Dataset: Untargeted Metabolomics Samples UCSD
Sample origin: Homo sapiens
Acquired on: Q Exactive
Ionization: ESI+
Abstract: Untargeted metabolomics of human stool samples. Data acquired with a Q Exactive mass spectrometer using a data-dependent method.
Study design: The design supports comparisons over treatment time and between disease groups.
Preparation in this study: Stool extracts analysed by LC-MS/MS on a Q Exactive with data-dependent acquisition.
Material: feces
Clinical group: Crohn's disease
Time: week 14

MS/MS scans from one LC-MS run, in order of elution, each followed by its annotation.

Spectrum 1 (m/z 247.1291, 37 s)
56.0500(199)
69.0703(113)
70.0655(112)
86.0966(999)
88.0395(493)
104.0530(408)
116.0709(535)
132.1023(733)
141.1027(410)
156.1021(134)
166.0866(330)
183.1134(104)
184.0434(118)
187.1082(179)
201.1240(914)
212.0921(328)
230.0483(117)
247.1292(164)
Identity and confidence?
The ion is C10H19N2O5+. Likely class: Carboxylic acids and derivatives. Estimated probability 1.00.
Peak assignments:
- 247.1292: C10H19N2O5+ (precursor)
- 212.0921: C10H14NO4+ loss of H2O + NH3
- 201.1240: C9H17N2O3+ loss of CH2O2
- 187.1082: C8H15N2O3+ loss of C2H4O2
- 183.1134: C9H15N2O2+ loss of CH2O2 + H2O
- 166.0866: C9H12NO2+ loss of CH7NO3
- 156.1021: C8H14NO2+ loss of C2H5NO3
- 141.1027: C7H13N2O+ loss of C3H6O4
- 132.1023: C6H14NO2+ loss of C4H5NO3
- 116.0709: C5H10NO2+ loss of C5H9NO3
- 88.0395: C3H6NO2+ loss of C7H13NO3
- 86.0966: C5H12N+ loss of C5H7NO5
- 70.0655: C4H8N+ loss of C6H11NO5
- 69.0703: C5H9+ loss of C5H10N2O5
- 56.0500: C3H6N+ loss of C7H13NO5

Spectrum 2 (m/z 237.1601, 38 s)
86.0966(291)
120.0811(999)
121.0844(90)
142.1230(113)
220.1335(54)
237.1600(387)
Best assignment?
Likely formula C13H20N2O2 ([M+H]+, ion C13H21N2O2+). Estimated probability 0.91.
Structure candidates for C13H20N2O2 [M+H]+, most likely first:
- N-(5-aminopentyl)-2-(3-hydroxyphenyl)acetamide, NCCCCCNC(=O)Cc1cccc(O)c1 21%
- NCCCCCNC(=O)Cc1ccc(O)cc1 (in silico) 14%
- something else 65%
Peak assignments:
- 237.1600: C13H21N2O2+ (precursor)
- 220.1335: C13H18NO2+ loss of NH3
- 142.1230: C8H16NO+ loss of C5H5NO
- 120.0811: C8H10N+ loss of C5H11NO2
- 86.0966: C5H12N+ loss of C8H9NO2

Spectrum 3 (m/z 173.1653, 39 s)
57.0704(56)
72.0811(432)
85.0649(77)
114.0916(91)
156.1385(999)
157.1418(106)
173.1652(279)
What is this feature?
Likely formula C9H20N2O ([M+H]+, ion C9H21N2O+). Likely class: Carboximidic acids and derivatives. Estimated probability 0.99.
Peak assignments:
- 173.1652: C9H21N2O+ (precursor)
- 156.1385: C9H18NO+ loss of NH3
- 114.0916: C6H12NO+ loss of C3H9N
- 85.0649: C5H9O+ loss of C4H12N2
- 72.0811: C4H10N+ loss of C5H11NO
- 57.0704: C4H9+ loss of C5H12N2O

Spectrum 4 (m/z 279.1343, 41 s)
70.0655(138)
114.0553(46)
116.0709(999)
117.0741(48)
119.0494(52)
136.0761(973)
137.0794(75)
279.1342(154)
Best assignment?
[M+H]+ of tyrosyl-proline (C14H18N2O4); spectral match. NC(Cc1ccc(O)cc1)C(=O)N1CCCC1C(=O)O. (Organic acids and derivatives > Carboxylic acids and derivatives).
Peak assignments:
- 279.1342: C14H19N2O4+ (precursor)
- 136.0761: C8H10NO+ tyrosine immonium
- 119.0494: C8H7O+ loss of C6H12N2O3
- 116.0709: C5H10NO2+ (*N1CCCC1C(=O)O)
- 114.0553: C5H8NO2+ (*N1CCCC1C(=O)O)
- 70.0655: C4H8N+ pyrrolinium (proline/pyrrolidine immonium)

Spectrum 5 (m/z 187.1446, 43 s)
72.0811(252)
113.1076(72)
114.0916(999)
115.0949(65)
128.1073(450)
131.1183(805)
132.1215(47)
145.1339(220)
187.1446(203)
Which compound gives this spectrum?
The ion is C9H19N2O2+. Likely class: Carboxylic acids and derivatives. May be an in-source fragment. Estimated probability 1.00.
Peak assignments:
- 187.1446: C9H19N2O2+ (precursor)
- 145.1339: C7H17N2O+ loss of C2H2O
- 131.1183: C6H15N2O+ loss of C3H4O
- 128.1073: C7H14NO+ loss of C2H5NO
- 114.0916: C6H12NO+ loss of C3H7NO
- 113.1076: C6H13N2+ loss of C3H6O2
- 72.0811: C4H10N+ loss of C5H9NO2

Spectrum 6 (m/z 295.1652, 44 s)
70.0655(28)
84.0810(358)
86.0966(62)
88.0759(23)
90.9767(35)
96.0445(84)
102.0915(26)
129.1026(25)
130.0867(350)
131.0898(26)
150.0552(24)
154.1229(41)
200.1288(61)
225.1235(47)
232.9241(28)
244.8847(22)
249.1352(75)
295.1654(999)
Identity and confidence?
The ion is C15H23N2O4+. Likely class: Carboxylic acids and derivatives. Estimated probability 0.92.
Peak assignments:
- 295.1654: C15H23N2O4+ (precursor)
- 225.1235: C11H17N2O3+ loss of C4H6O
- 200.1288: C10H18NO3+ loss of C5H5NO
- 154.1229: C9H16NO+ loss of C6H7NO3
- 150.0552: C8H8NO2+ loss of C7H15NO2
- 130.0867: C6H12NO2+ loss of C9H11NO2
- 129.1026: C6H13N2O+ loss of C9H10O3
- 102.0915: C5H12NO+ loss of C10H11NO3
- 96.0445: C5H6NO+ loss of C10H17NO3
- 88.0759: C4H10NO+
- 86.0966: C5H12N+
- 84.0810: C5H10N+
- 70.0655: C4H8N+

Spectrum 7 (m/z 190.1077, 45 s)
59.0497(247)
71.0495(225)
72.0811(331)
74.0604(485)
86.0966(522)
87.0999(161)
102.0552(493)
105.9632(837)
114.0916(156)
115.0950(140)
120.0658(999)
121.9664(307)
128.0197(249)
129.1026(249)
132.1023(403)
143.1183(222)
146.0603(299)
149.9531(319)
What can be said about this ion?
The ion is C8H16NO4+. Likely class: Carboxylic acids and derivatives. Estimated probability 1.00.
Peak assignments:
- 132.1023: C6H14NO2+ loss of C2H2O2
- 120.0658: C4H10NO3+ loss of C4H6O
- 114.0916: C6H12NO+ loss of C2H4O3
- 102.0552: C4H8NO2+ loss of C4H8O2
- 86.0966: C5H12N+ loss of C3H4O4
- 74.0604: C3H8NO+ loss of C5H8O3
- 72.0811: C4H10N+ loss of C4H6O4
- 71.0495: C4H7O+ loss of C4H9NO3
- 59.0497: C3H7O+ loss of C5H9NO3

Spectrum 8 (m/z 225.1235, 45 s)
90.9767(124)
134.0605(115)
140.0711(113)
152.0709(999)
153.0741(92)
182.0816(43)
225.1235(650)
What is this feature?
Likely formula C11H16N2O3 ([M+H]+, ion C11H17N2O3+). Likely class: Pyridines and derivatives. Estimated probability 0.95.
Structure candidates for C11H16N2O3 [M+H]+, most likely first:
- CCC(=O)NCc1c(CO)cnc(C)c1O 24%
- something else 76%
Peak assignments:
- 225.1235: C11H17N2O3+ (precursor)
- 182.0816: C9H12NO3+ loss of C2H5N
- 152.0709: C8H10NO2+ loss of C3H7NO
- 140.0711: C7H10NO2+ loss of C4H7NO
- 134.0605: C8H8NO+ loss of C3H9NO2

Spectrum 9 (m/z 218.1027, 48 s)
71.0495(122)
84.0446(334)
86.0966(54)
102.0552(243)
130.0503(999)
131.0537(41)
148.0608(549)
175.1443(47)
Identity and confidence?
Likely formula C9H15NO5 ([M+H]+, ion C9H16NO5+). Likely class: Carboxylic acids and derivatives. Estimated probability 0.98.
Structure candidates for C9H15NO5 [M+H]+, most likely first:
- 2-(butanoylamino)pentanedioic acid, CCCC(=O)NC(CCC(=O)O)C(=O)O 43%
- something else 57%
Peak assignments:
- 148.0608: C5H10NO4+ loss of C4H6O
- 130.0503: C5H8NO3+ loss of C4H8O2
- 102.0552: C4H8NO2+ loss of C5H8O3
- 86.0966: C5H12N+ loss of C4H4O5
- 84.0446: C4H6NO+ loss of C5H10O4
- 71.0495: C4H7O+ loss of C5H9NO4

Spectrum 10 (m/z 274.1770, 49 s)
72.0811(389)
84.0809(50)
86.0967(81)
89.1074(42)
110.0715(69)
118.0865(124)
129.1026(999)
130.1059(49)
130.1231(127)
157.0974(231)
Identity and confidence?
Likely formula C12H23N3O4 ([M+H]+, ion C12H24N3O4+). Estimated probability 0.97.
Structure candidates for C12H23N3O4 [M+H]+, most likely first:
- Gly-Val-Val, CC(C)C(NC(=O)C(NC(=O)CN)C(C)C)C(=O)O 45%
- Val-Gly-Val, CC(C)C(N)C(=O)NCC(=O)NC(C(=O)O)C(C)C 5%
- something else 50%
Peak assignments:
- 157.0974: C7H13N2O2+ loss of C5H11NO2
- 130.1231: C7H16NO+ loss of C5H8N2O3
- 129.1026: C6H13N2O+ loss of C6H11NO3
- 118.0865: C5H12NO2+ loss of C7H12N2O2
- 110.0715: C5H8N3+ loss of C7H16O4
- 89.1074: C4H13N2+ loss of C8H11NO4
- 86.0967: C5H12N+ loss of C7H12N2O4
- 84.0809: C5H10N+ loss of C7H14N2O4
- 72.0811: C4H10N+

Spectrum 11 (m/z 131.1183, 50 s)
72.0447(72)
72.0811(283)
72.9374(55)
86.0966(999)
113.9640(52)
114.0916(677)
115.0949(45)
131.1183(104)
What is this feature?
The ion is C6H15N2O+. Likely class: Carboximidic acids and derivatives. Estimated probability 1.00.
Peak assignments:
- 131.1183: C6H15N2O+ (precursor)
- 114.0916: C6H12NO+ loss of NH3
- 86.0966: C5H12N+ loss of CH3NO
- 72.0811: C4H10N+ loss of C2H5NO
- 72.0447: C3H6NO+ loss of C3H9N

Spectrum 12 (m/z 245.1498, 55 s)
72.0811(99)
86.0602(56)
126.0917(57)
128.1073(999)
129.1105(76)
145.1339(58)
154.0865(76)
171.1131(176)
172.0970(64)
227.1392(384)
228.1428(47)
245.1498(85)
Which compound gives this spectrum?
The ion is C11H21N2O4+. Likely class: Carboxylic acids and derivatives. Estimated probability 1.00.
Peak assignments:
- 245.1498: C11H21N2O4+ (precursor)
- 227.1392: C11H19N2O3+ loss of H2O
- 172.0970: C8H14NO3+ loss of C3H7NO
- 171.1131: C8H15N2O2+ loss of C3H6O2
- 154.0865: C8H12NO2+ loss of C3H9NO2
- 145.1339: C7H17N2O+ loss of C4H4O3
- 128.1073: C7H14NO+ loss of C4H7NO3
- 126.0917: C7H12NO+ loss of C4H9NO3
- 86.0602: C4H8NO+ loss of C7H13NO3
- 72.0811: C4H10N+ loss of C7H11NO4

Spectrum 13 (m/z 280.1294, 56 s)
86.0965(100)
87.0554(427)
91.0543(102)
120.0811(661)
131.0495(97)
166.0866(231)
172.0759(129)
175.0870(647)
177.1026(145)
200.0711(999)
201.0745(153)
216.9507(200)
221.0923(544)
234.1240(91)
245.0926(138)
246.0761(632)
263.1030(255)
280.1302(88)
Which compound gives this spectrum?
C13H17N3O4, seen as [M+H]+. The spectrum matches asparaginyl-phenylalanine, NC(=O)CC(N)C(=O)NC(Cc1ccccc1)C(=O)O (MSI level 2). Compound class: Organic acids and derivatives > Carboxylic acids and derivatives.
Peak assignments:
- 280.1302: C13H18N3O4+ (precursor)
- 263.1030: C13H15N2O4+ loss of NH3
- 245.0926: C13H13N2O3+ loss of H2O + NH3
- 234.1240: C12H16N3O2+ loss of CH2O2
- 221.0923: C11H13N2O3+ (*C(N)C(=O)NC(Cc1ccccc1)C(=O)O)
- 200.0711: C12H10NO2+ loss of CH8N2O2
- 177.1026: C10H13N2O+ loss of C3H5NO3
- 175.0870: C10H11N2O+ loss of C3H7NO3
- 172.0759: C11H10NO+ loss of C2H8N2O3
- 166.0866: C9H12NO2+ (*NC(Cc1ccccc1)C(=O)O)
- 131.0495: C9H7O+ loss of C4H11N3O3
- 120.0811: C8H10N+ phenylalanine immonium
- 91.0543: C7H7+ benzyl/tropylium
- 87.0554: C3H7N2O+ loss of C10H11NO3
- 86.0965: C5H12N+ loss of C8H6N2O4

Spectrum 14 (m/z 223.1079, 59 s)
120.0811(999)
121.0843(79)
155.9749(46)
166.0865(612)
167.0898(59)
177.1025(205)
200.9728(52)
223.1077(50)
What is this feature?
[M+H]+ of Glycyl-L-phenylalanine (C11H14N2O3); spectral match. NCC(=O)NC(Cc1ccccc1)C(=O)O. Belongs to Organic acids and derivatives > Carboxylic acids and derivatives.
Peak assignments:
- 223.1077: C11H15N2O3+ (precursor)
- 177.1025: C10H13N2O+ loss of CH2O2
- 166.0865: C9H12NO2+ (*NC(Cc1ccccc1)C(=O)O)
- 120.0811: C8H10N+ phenylalanine immonium

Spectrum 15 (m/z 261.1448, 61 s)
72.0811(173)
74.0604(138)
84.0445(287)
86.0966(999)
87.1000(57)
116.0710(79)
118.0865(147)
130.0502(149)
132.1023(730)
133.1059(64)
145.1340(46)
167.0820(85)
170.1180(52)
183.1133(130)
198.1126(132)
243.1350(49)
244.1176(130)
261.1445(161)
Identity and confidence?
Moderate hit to gamma-Glutamylleucine, CC(C)CC(NC(=O)CCC(N)C(=O)O)C(=O)O; C11H20N2O5 as [M+H]+. The formula is firmer than the structure. Class: Organic acids and derivatives / Carboxylic acids and derivatives.
Peak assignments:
- 261.1445: C11H21N2O5+ (precursor)
- 244.1176: C11H18NO5+ loss of NH3
- 243.1350: C11H19N2O4+ loss of H2O
- 198.1126: C10H16NO3+ loss of CH5NO2
- 170.1180: C9H16NO2+ loss of C2H5NO3
- 132.1023: C6H14NO2+ loss of C5H7NO3
- 130.0502: C5H8NO3+ loss of C6H13NO2
- 86.0966: C5H12N+ loss of C6H9NO5
- 84.0445: C4H6NO+ loss of C7H15NO4

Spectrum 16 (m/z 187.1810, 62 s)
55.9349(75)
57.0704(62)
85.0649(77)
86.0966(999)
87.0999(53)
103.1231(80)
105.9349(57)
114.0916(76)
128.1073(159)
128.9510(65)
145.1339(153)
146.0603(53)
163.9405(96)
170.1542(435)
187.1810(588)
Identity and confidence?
Likely formula C10H22N2O ([M+H]+, ion C10H23N2O+). Estimated probability 0.96.
Peak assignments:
- 187.1810: C10H23N2O+ (precursor)
- 170.1542: C10H20NO+ loss of NH3
- 145.1339: C7H17N2O+ loss of C3H6
- 128.1073: C7H14NO+ loss of C3H9N
- 114.0916: C6H12NO+ loss of C4H11N
- 103.1231: C5H15N2+ loss of C5H8O
- 86.0966: C5H12N+ loss of C5H11NO
- 85.0649: C5H9O+ loss of C5H14N2
- 57.0704: C4H9+ loss of C6H14N2O

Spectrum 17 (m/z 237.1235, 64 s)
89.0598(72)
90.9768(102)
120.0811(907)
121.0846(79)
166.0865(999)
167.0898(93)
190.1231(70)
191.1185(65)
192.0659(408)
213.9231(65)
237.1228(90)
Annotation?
The ion is C12H17N2O3+. Likely class: Carboxylic acids and derivatives. Estimated probability 1.00.
Structure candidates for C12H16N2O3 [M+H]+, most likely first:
- Ala-phe, CC(N)C(=O)NC(Cc1ccccc1)C(=O)O 29%
- 2-(ethylcarbamoylamino)-3-phenylpropanoic acid, CCNC(=O)NC(Cc1ccccc1)C(=O)O 8%
- beta-Ala-Phe, NCCC(=O)NC(Cc1ccccc1)C(=O)O 3%
- something else 60%
Peak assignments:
- 237.1228: C12H17N2O3+ (precursor)
- 192.0659: C10H10NO3+ loss of C2H7N
- 191.1185: C11H15N2O+ loss of CH2O2
- 166.0865: C9H12NO2+ loss of C3H5NO
- 120.0811: C8H10N+ loss of C4H7NO3

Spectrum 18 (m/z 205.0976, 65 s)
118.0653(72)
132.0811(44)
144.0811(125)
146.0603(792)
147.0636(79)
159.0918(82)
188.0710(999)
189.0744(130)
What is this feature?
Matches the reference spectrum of Tryptophan. Formula C11H12N2O2, ion [M+H]+, structure NC(Cc1c[nH]c2ccccc12)C(=O)O. The spectrum does not separate it from O=C(O)CNCc1c[nH]c2ccccc12. Compound class: Indoles and derivatives.
Peak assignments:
- 188.0710: C11H10NO2+ loss of NH3
- 159.0918: C10H11N2+ loss of CH2O2
- 146.0603: C9H8NO+ loss of C2H5NO
- 144.0811: C10H10N+ loss of CH3NO2
- 132.0811: C9H10N+ loss of C2H3NO2
- 118.0653: C8H8N+ loss of C3H5NO2

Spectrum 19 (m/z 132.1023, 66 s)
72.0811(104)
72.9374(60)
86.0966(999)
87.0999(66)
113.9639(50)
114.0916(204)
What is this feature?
The ion is C6H14NO2+. Likely class: Carboxylic acids and derivatives. May be an in-source fragment. Estimated probability 1.00.
Peak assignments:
- 114.0916: C6H12NO+ loss of H2O
- 86.0966: C5H12N+ loss of CH2O2
- 72.0811: C4H10N+ loss of C2H4O2

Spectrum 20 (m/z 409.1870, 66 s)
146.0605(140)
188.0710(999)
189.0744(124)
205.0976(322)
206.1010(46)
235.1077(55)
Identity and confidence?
The ion is C22H25N4O4+. Likely class: Indoles and derivatives. Estimated probability 0.99.
Structure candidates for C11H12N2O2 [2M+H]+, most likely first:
- Tryptophan, NC(Cc1c[nH]c2ccccc12)C(=O)O 30%
- something else 70%
Peak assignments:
- 235.1077: C12H15N2O3+ loss of C10H10N2O
- 205.0976: C11H13N2O2+
- 188.0710: C11H10NO2+
- 146.0605: C9H8NO+

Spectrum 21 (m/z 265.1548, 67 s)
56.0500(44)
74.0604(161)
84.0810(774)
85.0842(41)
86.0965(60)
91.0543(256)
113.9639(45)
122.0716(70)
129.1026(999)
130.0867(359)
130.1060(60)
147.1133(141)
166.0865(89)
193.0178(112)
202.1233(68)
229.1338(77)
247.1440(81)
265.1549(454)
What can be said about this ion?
Likely formula C14H20N2O3 ([M+H]+, ion C14H21N2O3+). Likely class: Carboxylic acids and derivatives. Estimated probability 0.96.
Structure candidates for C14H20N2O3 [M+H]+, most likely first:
- 6-amino-2-[(2-phenylacetyl)amino]hexanoic acid, NCCCCC(NC(=O)Cc1ccccc1)C(=O)O (in silico) 12%
- something else 88%
Peak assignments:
- 265.1549: C14H21N2O3+ (precursor)
- 247.1440: C14H19N2O2+ loss of H2O
- 229.1338: C14H17N2O+ loss of 2 H2O
- 202.1233: C13H16NO+ loss of CH5NO2
- 166.0865: C9H12NO2+ loss of C5H9NO
- 147.1133: C6H15N2O2+ loss of C8H6O
- 130.0867: C6H12NO2+ loss of C8H9NO
- 129.1026: C6H13N2O+ loss of C8H8O2
- 91.0543: C7H7+ loss of C7H14N2O3
- 86.0965: C5H12N+ loss of C9H9NO3
- 84.0810: C5H10N+ loss of C9H11NO3
- 74.0604: C3H8NO+ loss of C11H13NO2
- 56.0500: C3H6N+

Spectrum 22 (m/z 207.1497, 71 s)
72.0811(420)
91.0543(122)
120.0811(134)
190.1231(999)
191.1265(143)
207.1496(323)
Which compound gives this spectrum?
Likely formula C12H18N2O ([M+H]+, ion C12H19N2O+). Likely class: Benzene and substituted derivatives. Estimated probability 0.99.
Structure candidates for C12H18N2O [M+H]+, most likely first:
- N-(4-aminobutyl)-2-phenylacetamide, NCCCCNC(=O)Cc1ccccc1 (in silico) 22%
- something else 78%
Peak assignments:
- 207.1496: C12H19N2O+ (precursor)
- 190.1231: C12H16NO+ loss of NH3
- 120.0811: C8H10N+ loss of C4H9NO
- 91.0543: C7H7+ loss of C5H12N2O
- 72.0811: C4H10N+ loss of C8H9NO

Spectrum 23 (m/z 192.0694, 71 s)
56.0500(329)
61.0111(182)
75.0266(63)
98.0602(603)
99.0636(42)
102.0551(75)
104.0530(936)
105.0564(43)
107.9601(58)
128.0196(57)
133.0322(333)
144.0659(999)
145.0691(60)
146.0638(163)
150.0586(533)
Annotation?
C7H13NO3S, seen as [M+H]+. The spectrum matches N-acetyl-dl-methionine, CSCCC(N=C(C)O)C(=O)O (MSI level 2). Could also be CCCC(=O)NC(CS)C(=O)O. Belongs to Carboxylic acids and derivatives.
Peak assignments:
- 150.0586: C5H12NO2S+ loss of C2H2O
- 146.0638: C6H12NOS+ loss of CH2O2
- 144.0659: C6H10NO3+ loss of CH4S
- 133.0322: C5H9O2S+ loss of C2H5NO
- 104.0530: C4H10NS+ loss of C3H4O3
- 102.0551: C4H8NO2+ loss of C3H6OS
- 98.0602: C5H8NO+ loss of C2H6O2S
- 61.0111: C2H5S+ loss of C5H9NO3
- 56.0500: C3H6N+ loss of C4H8O3S

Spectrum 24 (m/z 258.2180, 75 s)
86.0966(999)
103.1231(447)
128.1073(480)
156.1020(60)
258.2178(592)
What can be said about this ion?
Likely formula C13H27N3O2 ([M+H]+, ion C13H28N3O2+). Likely class: Carboxylic acids and derivatives. Estimated probability 0.98.
Structure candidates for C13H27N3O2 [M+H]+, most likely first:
- CC(=O)NC(CC(C)C)C(=O)NCCCCCN (in silico) 10%
- CCC(C)C(NC(C)=O)C(=O)NCCCCCN (in silico) 8%
- something else 82%
Peak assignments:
- 258.2178: C13H28N3O2+ (precursor)
- 156.1020: C8H14NO2+ loss of C5H14N2
- 128.1073: C7H14NO+ loss of C6H14N2O
- 103.1231: C5H15N2+ loss of C8H13NO2
- 86.0966: C5H12N+ loss of C8H16N2O2

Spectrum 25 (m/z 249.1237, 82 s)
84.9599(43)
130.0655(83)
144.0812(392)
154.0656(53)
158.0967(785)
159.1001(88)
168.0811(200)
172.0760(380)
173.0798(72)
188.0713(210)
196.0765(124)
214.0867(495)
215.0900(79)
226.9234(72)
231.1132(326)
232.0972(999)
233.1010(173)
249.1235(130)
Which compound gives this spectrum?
Likely formula C13H16N2O3 ([M+H]+, ion C13H17N2O3+). Estimated probability 0.80.
Structure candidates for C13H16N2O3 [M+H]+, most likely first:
- 2-amino-3-[2-(2-hydroxyethyl)-1H-indol-3-yl]propanoic acid, NC(Cc1c(CCO)[nH]c2ccccc12)C(=O)O 19%
- NC(CC12OCCC1Nc1ccccc12)C(=O)O 3%
- NC(CC12CCOC1Nc1ccccc12)C(=O)O 3%
- something else 75%
Peak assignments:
- 249.1235: C13H17N2O3+ (precursor)
- 232.0972: C13H14NO3+ loss of NH3
- 231.1132: C13H15N2O2+ loss of H2O
- 214.0867: C13H12NO2+ loss of H2O + NH3
- 196.0765: C13H10NO+ loss of 2 H2O + NH3
- 188.0713: C11H10NO2+ loss of C2H7NO
- 172.0760: C11H10NO+ loss of C2H7NO2
- 168.0811: C12H10N+ loss of CH7NO3
- 158.0967: C11H12N+ loss of C2H5NO3
- 154.0656: C11H8N+ loss of C2H9NO3
- 144.0812: C10H10N+ loss of C3H7NO3
- 130.0655: C9H8N+ loss of C4H9NO3

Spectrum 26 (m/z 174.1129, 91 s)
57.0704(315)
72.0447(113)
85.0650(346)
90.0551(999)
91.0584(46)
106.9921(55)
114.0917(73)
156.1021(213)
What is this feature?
Likely formula C8H15NO3 ([M+H]+, ion C8H16NO3+). Likely class: Carboxylic acids and derivatives. Estimated probability 0.99.
Peak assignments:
- 156.1021: C8H14NO2+ loss of H2O
- 114.0917: C6H12NO+ loss of C2H4O2
- 90.0551: C3H8NO2+ loss of C5H8O
- 85.0650: C5H9O+ loss of C3H7NO2
- 72.0447: C3H6NO+ loss of C5H10O2
- 57.0704: C4H9+ loss of C4H7NO3

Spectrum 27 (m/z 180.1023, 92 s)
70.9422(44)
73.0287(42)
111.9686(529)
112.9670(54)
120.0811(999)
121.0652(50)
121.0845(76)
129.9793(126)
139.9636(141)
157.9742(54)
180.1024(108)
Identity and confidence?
C10H13NO2, seen as [M+H]+; assigned to Methyl l-phenylalaninate, COC(=O)C(N)Cc1ccccc1. Likely class: Carboxylic acids and derivatives. Estimated probability 0.98.
Structure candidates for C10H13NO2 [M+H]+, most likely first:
- Methyl l-phenylalaninate, COC(=O)C(N)Cc1ccccc1 98%
- something else 2%
Peak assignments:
- 180.1024: C10H14NO2+ (precursor)
- 121.0652: C8H9O+ loss of C2H5NO
- 120.0811: C8H10N+ phenylalanine immonium
- 73.0287: C3H5O2+ loss of C7H9N

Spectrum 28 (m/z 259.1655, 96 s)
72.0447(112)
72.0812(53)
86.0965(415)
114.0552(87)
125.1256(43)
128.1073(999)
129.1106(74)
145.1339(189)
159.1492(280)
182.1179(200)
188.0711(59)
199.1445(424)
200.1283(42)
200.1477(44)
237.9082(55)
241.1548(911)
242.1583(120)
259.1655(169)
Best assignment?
Likely formula C12H22N2O4 ([M+H]+, ion C12H23N2O4+). Likely class: Fatty Acyls. Estimated probability 0.99.
Structure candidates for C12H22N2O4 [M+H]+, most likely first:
- CC(=O)NCCCCCNC(=O)CCCC(=O)O (in silico) 21%
- something else 79%
Peak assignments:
- 259.1655: C12H23N2O4+ (precursor)
- 241.1548: C12H21N2O3+ loss of H2O
- 200.1283: C10H18NO3+ loss of C2H5NO
- 199.1445: C10H19N2O2+ loss of C2H4O2
- 182.1179: C10H16NO2+ loss of C2H7NO2
- 159.1492: C8H19N2O+ loss of C4H4O3
- 145.1339: C7H17N2O+ loss of C5H6O3
- 128.1073: C7H14NO+ loss of C5H9NO3
- 114.0552: C5H8NO2+ loss of C7H15NO2
- 86.0965: C5H12N+ loss of C7H11NO4
- 72.0812: C4H10N+ loss of C8H13NO4
- 72.0447: C3H6NO+ loss of C9H17NO3

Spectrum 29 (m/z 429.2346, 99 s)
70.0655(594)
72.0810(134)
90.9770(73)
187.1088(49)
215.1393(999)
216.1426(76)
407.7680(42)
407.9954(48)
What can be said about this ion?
Likely formula C19H32N4O7 ([M+H]+, ion C19H33N4O7+). Likely class: Polypeptides. Estimated probability 0.98.
Structure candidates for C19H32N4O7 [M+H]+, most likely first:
- CC(C)C(N)C(=O)NC(CC(=O)O)C(=O)N1CCCC1C(=O)NC(C(=O)O)C(C)C (in silico) 22%
- something else 78%
Peak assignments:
- 215.1393: C10H19N2O3+
- 187.1088: C8H15N2O3+
- 72.0810: C4H10N+
- 70.0655: C4H8N+
